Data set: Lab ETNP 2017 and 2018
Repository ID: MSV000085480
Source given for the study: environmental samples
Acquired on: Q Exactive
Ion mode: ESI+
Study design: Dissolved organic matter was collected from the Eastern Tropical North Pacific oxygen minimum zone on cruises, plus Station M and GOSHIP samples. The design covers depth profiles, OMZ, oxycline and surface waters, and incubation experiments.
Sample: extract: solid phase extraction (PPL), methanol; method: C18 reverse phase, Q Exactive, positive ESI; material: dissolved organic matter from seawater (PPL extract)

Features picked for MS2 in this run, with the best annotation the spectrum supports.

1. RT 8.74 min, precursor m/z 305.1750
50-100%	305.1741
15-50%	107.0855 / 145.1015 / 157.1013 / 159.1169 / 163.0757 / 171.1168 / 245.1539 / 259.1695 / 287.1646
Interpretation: Composition C18H25O4+; not identified further.
Fragment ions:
- 107.0855 C8H11+
- 145.1015 C11H13+
- 157.1013 C12H13+
- 159.1169 C12H15+
- 163.0757 C10H11O2+
- 171.1168 C13H15+
- 245.1539 C16H21O2+
- 259.1695 C17H23O2+
- 287.1646 C18H23O3+
- 305.1741 C18H25O4+ (precursor)

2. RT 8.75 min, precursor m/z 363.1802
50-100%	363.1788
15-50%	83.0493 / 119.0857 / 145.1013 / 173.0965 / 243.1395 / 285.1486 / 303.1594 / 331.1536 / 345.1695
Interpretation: Likely formula C20H26O6 ([M+H]+, ion C20H27O6+).
Fragment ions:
- 83.0493 C5H7O+
- 119.0857 C9H11+
- 145.1013 C11H13+
- 173.0965 C12H13O+
- 285.1486 C18H21O3+
- 303.1594 C18H23O4+
- 331.1536 C19H23O5+
- 345.1695 C20H25O5+
- 363.1788 C20H27O6+ (precursor)

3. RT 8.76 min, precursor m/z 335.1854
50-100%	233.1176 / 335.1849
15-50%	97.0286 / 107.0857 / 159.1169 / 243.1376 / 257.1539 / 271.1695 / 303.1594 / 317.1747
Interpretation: Composition C19H27O5+; not identified further.
Fragment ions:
- 97.0286 C5H5O2+
- 107.0857 C8H11+
- 159.1169 C12H15+
- 233.1176 C14H17O3+
- 243.1376 C16H19O2+
- 257.1539 C17H21O2+
- 271.1695 C18H23O2+
- 303.1594 C18H23O4+
- 317.1747 C19H25O4+
- 335.1849 C19H27O5+ (precursor)

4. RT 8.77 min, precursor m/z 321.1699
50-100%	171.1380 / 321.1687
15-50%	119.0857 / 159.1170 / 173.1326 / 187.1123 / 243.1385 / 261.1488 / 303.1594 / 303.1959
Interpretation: Composition C18H25O5+; not identified further.
Fragment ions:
- 119.0857 C9H11+
- 159.1170 C12H15+
- 171.1380 C10H19O2+
- 173.1326 C13H17+
- 187.1123 C13H15O+
- 243.1385 C16H19O2+
- 261.1488 C16H21O3+
- 303.1594 C18H23O4+
- 321.1687 C18H25O5+ (precursor)

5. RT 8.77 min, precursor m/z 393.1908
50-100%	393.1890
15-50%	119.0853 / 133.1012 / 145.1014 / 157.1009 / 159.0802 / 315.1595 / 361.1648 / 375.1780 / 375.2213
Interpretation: Composition C21H29O7+; not identified further.
Fragment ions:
- 119.0853 C9H11+
- 133.1012 C10H13+
- 145.1014 C11H13+
- 157.1009 C12H13+
- 159.0802 C11H11O+
- 315.1595 C19H23O4+
- 361.1648 C20H25O6+
- 393.1890 C21H29O7+ (precursor)

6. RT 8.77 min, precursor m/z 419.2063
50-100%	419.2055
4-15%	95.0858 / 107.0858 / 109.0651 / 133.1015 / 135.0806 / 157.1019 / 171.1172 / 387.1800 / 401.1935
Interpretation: Composition C23H31O7+; not identified further.
Fragment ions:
- 95.0858 C7H11+
- 107.0858 C8H11+
- 109.0651 C7H9O+
- 133.1015 C10H13+
- 135.0806 C9H11O+
- 157.1019 C12H13+
- 171.1172 C13H15+
- 387.1800 C22H27O6+
- 419.2055 C23H31O7+ (precursor)

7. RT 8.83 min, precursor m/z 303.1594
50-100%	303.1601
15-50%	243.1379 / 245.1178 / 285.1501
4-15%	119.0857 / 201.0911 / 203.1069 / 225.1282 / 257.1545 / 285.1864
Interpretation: Composition C18H23O4+; not identified further.
Fragment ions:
- 119.0857 C9H11+
- 201.0911 C13H13O2+
- 203.1069 C13H15O2+
- 225.1282 C16H17O+
- 243.1379 C16H19O2+
- 245.1178 C15H17O3+
- 257.1545 C17H21O2+
- 303.1601 C18H23O4+ (precursor)

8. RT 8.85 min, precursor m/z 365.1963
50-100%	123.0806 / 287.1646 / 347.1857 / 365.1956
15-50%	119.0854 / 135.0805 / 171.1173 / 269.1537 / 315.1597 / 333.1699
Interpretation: Likely formula C20H28O6 ([M+H]+, ion C20H29O6+).
Fragment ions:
- 119.0854 C9H11+
- 123.0806 C8H11O+
- 135.0805 C9H11O+
- 171.1173 C13H15+
- 269.1537 C18H21O2+
- 287.1646 C18H23O3+
- 315.1597 C19H23O4+
- 333.1699 C19H25O5+
- 347.1857 C20H27O5+
- 365.1956 C20H29O6+ (precursor)

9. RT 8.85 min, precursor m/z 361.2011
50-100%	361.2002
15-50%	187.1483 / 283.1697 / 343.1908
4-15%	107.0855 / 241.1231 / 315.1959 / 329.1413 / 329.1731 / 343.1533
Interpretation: Composition C21H29O5+; not identified further.
Fragment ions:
- 107.0855 C8H11+
- 187.1483 C14H19+
- 241.1231 C16H17O2+
- 283.1697 C19H23O2+
- 315.1959 C20H27O3+
- 343.1908 C21H27O4+
- 361.2002 C21H29O5+ (precursor)

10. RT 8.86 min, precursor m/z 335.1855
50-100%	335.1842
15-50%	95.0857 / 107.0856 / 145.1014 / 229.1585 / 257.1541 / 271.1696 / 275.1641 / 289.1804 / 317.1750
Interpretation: Composition C19H27O5+; not identified further.
Fragment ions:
- 95.0857 C7H11+
- 107.0856 C8H11+
- 145.1014 C11H13+
- 229.1585 C16H21O+
- 257.1541 C17H21O2+
- 271.1696 C18H23O2+
- 275.1641 C17H23O3+
- 289.1804 C18H25O3+
- 317.1750 C19H25O4+
- 335.1842 C19H27O5+ (precursor)

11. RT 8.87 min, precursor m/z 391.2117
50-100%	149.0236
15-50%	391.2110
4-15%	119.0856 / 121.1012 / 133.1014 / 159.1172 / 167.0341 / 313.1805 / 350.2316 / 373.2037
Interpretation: Composition C22H31O6+; not identified further.
Fragment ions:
- 119.0856 C9H11+
- 121.1012 C9H13+
- 133.1014 C10H13+
- 149.0236 C8H5O3+
- 159.1172 C12H15+
- 167.0341 C8H7O4+
- 313.1805 C20H25O3+
- 391.2110 C22H31O6+ (precursor)

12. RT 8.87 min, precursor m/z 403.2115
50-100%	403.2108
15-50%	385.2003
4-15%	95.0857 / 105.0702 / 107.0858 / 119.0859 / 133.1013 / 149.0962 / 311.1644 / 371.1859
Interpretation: Composition C23H31O6+; not identified further.
Fragment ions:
- 95.0857 C7H11+
- 105.0702 C8H9+
- 107.0858 C8H11+
- 119.0859 C9H11+
- 133.1013 C10H13+
- 149.0962 C10H13O+
- 311.1644 C20H23O3+
- 371.1859 C22H27O5+
- 385.2003 C23H29O5+
- 403.2108 C23H31O6+ (precursor)

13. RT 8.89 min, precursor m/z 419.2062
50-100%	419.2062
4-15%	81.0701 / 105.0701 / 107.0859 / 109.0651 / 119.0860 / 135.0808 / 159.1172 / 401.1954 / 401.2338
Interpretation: Tentative composition C23H31O7+.
Fragment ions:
- 81.0701 C6H9+
- 105.0701 C8H9+
- 107.0859 C8H11+
- 109.0651 C7H9O+
- 119.0860 C9H11+
- 135.0808 C9H11O+
- 159.1172 C12H15+
- 401.1954 C23H29O6+
- 419.2062 C23H31O7+ (precursor)

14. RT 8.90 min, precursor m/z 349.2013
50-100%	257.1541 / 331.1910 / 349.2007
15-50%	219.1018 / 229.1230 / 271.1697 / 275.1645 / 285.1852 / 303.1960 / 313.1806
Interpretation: Likely formula C20H28O5 ([M+H]+, ion C20H29O5+).
Fragment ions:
- 219.1018 C13H15O3+
- 229.1230 C15H17O2+
- 257.1541 C17H21O2+
- 271.1697 C18H23O2+
- 275.1645 C17H23O3+
- 285.1852 C19H25O2+
- 303.1960 C19H27O3+
- 313.1806 C20H25O3+
- 331.1910 C20H27O4+
- 349.2007 C20H29O5+ (precursor)

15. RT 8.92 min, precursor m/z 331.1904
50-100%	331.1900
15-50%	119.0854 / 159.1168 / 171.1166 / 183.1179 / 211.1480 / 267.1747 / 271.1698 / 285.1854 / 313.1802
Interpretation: Composition C20H27O4+; not identified further.
Fragment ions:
- 119.0854 C9H11+
- 159.1168 C12H15+
- 171.1166 C13H15+
- 183.1179 C14H15+
- 211.1480 C16H19+
- 267.1747 C19H23O+
- 271.1698 C18H23O2+
- 285.1854 C19H25O2+
- 313.1802 C20H25O3+
- 331.1900 C20H27O4+ (precursor)

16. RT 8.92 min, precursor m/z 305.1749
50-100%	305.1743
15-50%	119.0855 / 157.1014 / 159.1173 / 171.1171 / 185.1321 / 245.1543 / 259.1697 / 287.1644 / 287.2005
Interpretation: Level 3: related to the [M+H]+ ion of parthenolide, C=C1C(=O)OC2C1CCC(C)=CCCC1(C)OC21, with +C3H4O (+56.0262 Da). Formula C18H24O4, [M+H]+. The formula is firmer than the structure.
Fragment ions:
- 119.0855 C9H11+
- 157.1014 C12H13+
- 159.1173 C12H15+
- 171.1171 C13H15+
- 185.1321 C14H17+
- 245.1543 C16H21O2+
- 259.1697 C17H23O2+
- 287.1644 C18H23O3+
- 305.1743 C18H25O4+ (precursor)

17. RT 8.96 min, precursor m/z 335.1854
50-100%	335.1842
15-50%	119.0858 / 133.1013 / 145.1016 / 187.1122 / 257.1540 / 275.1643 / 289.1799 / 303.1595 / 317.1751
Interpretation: Composition C19H27O5+; not identified further.
Fragment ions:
- 119.0858 C9H11+
- 133.1013 C10H13+
- 145.1016 C11H13+
- 187.1122 C13H15O+
- 257.1540 C17H21O2+
- 275.1643 C17H23O3+
- 289.1799 C18H25O3+
- 303.1595 C18H23O4+
- 317.1751 C19H25O4+
- 335.1842 C19H27O5+ (precursor)

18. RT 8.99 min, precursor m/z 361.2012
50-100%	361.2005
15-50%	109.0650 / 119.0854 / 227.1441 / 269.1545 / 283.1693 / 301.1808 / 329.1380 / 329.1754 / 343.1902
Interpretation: Composition C21H29O5+; not identified further.
Fragment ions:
- 109.0650 C7H9O+
- 119.0854 C9H11+
- 227.1441 C16H19O+
- 269.1545 C18H21O2+
- 283.1693 C19H23O2+
- 301.1808 C19H25O3+
- 329.1754 C20H25O4+
- 343.1902 C21H27O4+
- 361.2005 C21H29O5+ (precursor)

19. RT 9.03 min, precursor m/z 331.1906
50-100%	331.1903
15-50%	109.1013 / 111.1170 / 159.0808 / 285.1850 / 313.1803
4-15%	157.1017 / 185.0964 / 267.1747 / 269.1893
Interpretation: Composition C20H27O4+; not identified further.
Fragment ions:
- 109.1013 C8H13+
- 111.1170 C8H15+
- 157.1017 C12H13+
- 159.0808 C11H11O+
- 185.0964 C13H13O+
- 267.1747 C19H23O+
- 285.1850 C19H25O2+
- 313.1803 C20H25O3+
- 331.1903 C20H27O4+ (precursor)

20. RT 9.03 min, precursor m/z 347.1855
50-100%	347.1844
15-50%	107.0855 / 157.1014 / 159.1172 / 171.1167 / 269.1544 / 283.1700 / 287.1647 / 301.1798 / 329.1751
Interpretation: Composition C20H27O5+; not identified further.
Fragment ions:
- 107.0855 C8H11+
- 157.1014 C12H13+
- 159.1172 C12H15+
- 171.1167 C13H15+
- 269.1544 C18H21O2+
- 283.1700 C19H23O2+
- 287.1647 C18H23O3+
- 301.1798 C19H25O3+
- 329.1751 C20H25O4+
- 347.1844 C20H27O5+ (precursor)

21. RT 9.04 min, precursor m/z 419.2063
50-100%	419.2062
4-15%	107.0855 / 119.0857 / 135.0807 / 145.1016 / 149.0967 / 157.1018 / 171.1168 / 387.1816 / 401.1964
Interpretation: Composition C23H31O7+; not identified further.
Fragment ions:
- 107.0855 C8H11+
- 119.0857 C9H11+
- 135.0807 C9H11O+
- 145.1016 C11H13+
- 149.0967 C10H13O+
- 157.1018 C12H13+
- 171.1168 C13H15+
- 387.1816 C22H27O6+
- 401.1964 C23H29O6+
- 419.2062 C23H31O7+ (precursor)

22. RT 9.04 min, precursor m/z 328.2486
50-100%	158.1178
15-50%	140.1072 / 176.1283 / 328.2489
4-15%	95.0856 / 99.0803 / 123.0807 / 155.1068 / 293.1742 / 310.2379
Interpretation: Level 3: C18H33NO4 | [M+H]+ | CC(C)CC1NC(=O)CCCCCCCC(C)OC(=O)CC1O or isomer.
Fragment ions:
- 123.0807 C8H11O+
- 140.1072 C8H14NO+
- 158.1178 C8H16NO2+
- 176.1283 C8H18NO3+
- 310.2379 C18H32NO3+
- 328.2489 C18H34NO4+ (precursor)

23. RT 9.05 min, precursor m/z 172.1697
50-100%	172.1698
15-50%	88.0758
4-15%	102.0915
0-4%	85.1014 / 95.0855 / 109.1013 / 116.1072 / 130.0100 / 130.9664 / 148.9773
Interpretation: Likely formula C10H21NO ([M+H]+, ion C10H22NO+).
Fragment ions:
- 85.1014 C6H13+
- 88.0758 C4H10NO+
- 95.0855 C7H11+
- 102.0915 C5H12NO+
- 109.1013 C8H13+
- 116.1072 C6H14NO+
- 172.1698 C10H22NO+ (precursor)
Structure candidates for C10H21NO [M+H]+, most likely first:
- Decanamide, CCCCCCCCCC(N)=O, p=0.20
- other, p=0.80

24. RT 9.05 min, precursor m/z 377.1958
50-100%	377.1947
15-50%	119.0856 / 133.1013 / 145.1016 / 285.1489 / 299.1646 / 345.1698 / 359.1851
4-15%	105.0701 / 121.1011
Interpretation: Composition C21H29O6+; not identified further.
Fragment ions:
- 105.0701 C8H9+
- 119.0856 C9H11+
- 121.1011 C9H13+
- 133.1013 C10H13+
- 145.1016 C11H13+
- 285.1489 C18H21O3+
- 299.1646 C19H23O3+
- 345.1698 C20H25O5+
- 359.1851 C21H27O5+
- 377.1947 C21H29O6+ (precursor)

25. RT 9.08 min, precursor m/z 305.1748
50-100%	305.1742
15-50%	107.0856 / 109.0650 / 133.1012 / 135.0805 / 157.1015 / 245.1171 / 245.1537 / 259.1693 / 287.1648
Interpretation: Composition C18H25O4+; not identified further.
Fragment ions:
- 107.0856 C8H11+
- 109.0650 C7H9O+
- 133.1012 C10H13+
- 135.0805 C9H11O+
- 157.1015 C12H13+
- 245.1171 C15H17O3+
- 245.1537 C16H21O2+
- 259.1693 C17H23O2+
- 287.1648 C18H23O3+
- 305.1742 C18H25O4+ (precursor)

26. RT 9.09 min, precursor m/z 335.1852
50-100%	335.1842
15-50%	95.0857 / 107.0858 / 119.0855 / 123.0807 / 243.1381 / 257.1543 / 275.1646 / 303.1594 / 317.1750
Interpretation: Composition C19H27O5+; not identified further.
Fragment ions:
- 95.0857 C7H11+
- 107.0858 C8H11+
- 119.0855 C9H11+
- 123.0807 C8H11O+
- 243.1381 C16H19O2+
- 257.1543 C17H21O2+
- 275.1646 C17H23O3+
- 303.1594 C18H23O4+
- 317.1750 C19H25O4+
- 335.1842 C19H27O5+ (precursor)

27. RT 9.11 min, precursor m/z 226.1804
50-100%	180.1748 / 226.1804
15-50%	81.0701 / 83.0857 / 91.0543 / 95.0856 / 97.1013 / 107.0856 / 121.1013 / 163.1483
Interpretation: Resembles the [M+H-H2O]+ spectrum of Brassylic acid (O=C(O)CCCCCCCCCCCC(=O)O, m/z 227.1642); the precursor differs by +HN -O. That gives C13H24NO2+. Likely change: O replaced by NH (such as acid to amide). The link is tentative.
Fragment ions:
- 81.0701 C6H9+
- 83.0857 C6H11+
- 91.0543 C7H7+
- 95.0856 C7H11+
- 97.1013 C7H13+
- 107.0856 C8H11+
- 121.1013 C9H13+
- 163.1483 C12H19+
- 180.1748 C12H22N+
- 226.1804 C13H24NO2+ (precursor)

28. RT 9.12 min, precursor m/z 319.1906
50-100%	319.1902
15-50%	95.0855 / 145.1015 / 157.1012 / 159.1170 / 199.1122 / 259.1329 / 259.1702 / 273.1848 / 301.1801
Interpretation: Composition C19H27O4+; not identified further.
Fragment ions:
- 95.0855 C7H11+
- 145.1015 C11H13+
- 157.1012 C12H13+
- 159.1170 C12H15+
- 199.1122 C14H15O+
- 259.1329 C16H19O3+
- 259.1702 C17H23O2+
- 273.1848 C18H25O2+
- 301.1801 C19H25O3+
- 319.1902 C19H27O4+ (precursor)

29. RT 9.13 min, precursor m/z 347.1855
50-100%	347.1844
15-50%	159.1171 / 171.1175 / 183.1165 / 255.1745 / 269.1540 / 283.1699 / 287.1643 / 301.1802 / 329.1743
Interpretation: Composition C20H27O5+; not identified further.
Fragment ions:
- 159.1171 C12H15+
- 171.1175 C13H15+
- 183.1165 C14H15+
- 255.1745 C18H23O+
- 269.1540 C18H21O2+
- 283.1699 C19H23O2+
- 287.1643 C18H23O3+
- 301.1802 C19H25O3+
- 329.1743 C20H25O4+
- 347.1844 C20H27O5+ (precursor)

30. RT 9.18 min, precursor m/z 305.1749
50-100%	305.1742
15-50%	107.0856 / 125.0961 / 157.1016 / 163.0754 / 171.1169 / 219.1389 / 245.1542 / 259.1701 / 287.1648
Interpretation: Composition C18H25O4+; not identified further.
Fragment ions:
- 107.0856 C8H11+
- 125.0961 C8H13O+
- 157.1016 C12H13+
- 163.0754 C10H11O2+
- 171.1169 C13H15+
- 219.1389 C14H19O2+
- 245.1542 C16H21O2+
- 259.1701 C17H23O2+
- 287.1648 C18H23O3+
- 305.1742 C18H25O4+ (precursor)
